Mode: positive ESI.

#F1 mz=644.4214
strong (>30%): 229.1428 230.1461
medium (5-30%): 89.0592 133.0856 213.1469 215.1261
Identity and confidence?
Ion C30H62NO13+, likely [M+NH4]+ of C30H58O13; structure open. Retention 7.2 min.
Peak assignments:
- 89.0592 = C4H9O2+
- 213.1469 = C12H21O3+
- 215.1261 = C11H19O4+
- 229.1428 = C12H21O4+

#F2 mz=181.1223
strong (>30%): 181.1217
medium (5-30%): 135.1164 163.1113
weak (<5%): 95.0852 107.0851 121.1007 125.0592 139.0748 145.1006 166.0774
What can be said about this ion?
Ion C11H17O2+, likely [M+H]+ of C11H16O2; structure open. Retention 6.9 min.
Peak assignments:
- 95.0852 = C7H11+ (C4H6O2 lost)
- 107.0851 = C8H11+ (C3H6O2 lost)
- 121.1007 = C9H13+ (C2H4O2 lost)
- 125.0592 = C7H9O2+ (C4H8 lost)
- 135.1164 = C10H15+ (CH2O2 lost)
- 139.0748 = C8H11O2+ (C3H6 lost)
- 145.1006 = C11H13+ (2 H2O lost)
- 163.1113 = C11H15O+ (H2O lost)
- 181.1217 = C11H17O2+ (precursor)
Structure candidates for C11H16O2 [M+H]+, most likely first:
- 0.28 Dihydroactinidiolide, CC1(C)CCCC2(C)OC(=O)C=C12
- 0.72 other

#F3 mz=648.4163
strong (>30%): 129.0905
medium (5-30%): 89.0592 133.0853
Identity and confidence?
Ion C29H62NO14+, likely [M+NH4]+ of C29H58O14; structure open. Retention 6.5 min.
Peak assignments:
- 89.0592 = C4H9O2+
- 129.0905 = C7H13O2+
Structure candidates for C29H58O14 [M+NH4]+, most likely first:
- 0.18 CCC(C)C(=O)OCCOCCOCCOCCOCCOCCOCCOCCOCCOCCOCCOCCO
- 0.06 CC(C)CC(=O)OCCOCCOCCOCCOCCOCCOCCOCCOCCOCCOCCOCCO (in silico)
- 0.05 CCCCC(=O)OCCOCCOCCOCCOCCOCCOCCOCCOCCOCCOCCOCCO (in silico)
- 0.71 other

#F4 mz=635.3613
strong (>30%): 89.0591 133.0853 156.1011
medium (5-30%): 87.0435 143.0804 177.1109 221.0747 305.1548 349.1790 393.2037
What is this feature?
Ion C29H56NaO13+, likely [M+Na]+ of C29H56O13; structure open. Another ion of the same compound would help confirm this. Retention 6.7 min.
Peak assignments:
- 87.0435 = C4H7O2+
- 89.0591 = C4H9O2+
- 177.1109 = C8H17O4+
- 349.1790 = C23H25O3+

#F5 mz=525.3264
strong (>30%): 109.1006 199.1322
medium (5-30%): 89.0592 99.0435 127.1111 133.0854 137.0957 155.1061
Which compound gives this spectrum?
Ion formula probably C25H49O11+. Another ion of the same compound would help confirm this. Retention 6.5 min.
Peak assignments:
- 89.0592 = C4H9O2+
- 99.0435 = C5H7O2+
- 109.1006 = C8H13+
- 127.1111 = C8H15O+
- 137.0957 = C9H13O+
- 155.1061 = C9H15O2+
- 199.1322 = C11H19O3+

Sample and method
Source given for the study: environmental samples
Instrument: LTQ Orbitrap Elite
Latitude and longitude as deposited: 32.58 N, 117.13 W
Material: seawater or river water
Site: Imperial Beach
Setting: surf zone
Method: LC-MS/MS positive mode, LTQ Orbitrap Elite
Extract: PPL solid-phase extraction
Data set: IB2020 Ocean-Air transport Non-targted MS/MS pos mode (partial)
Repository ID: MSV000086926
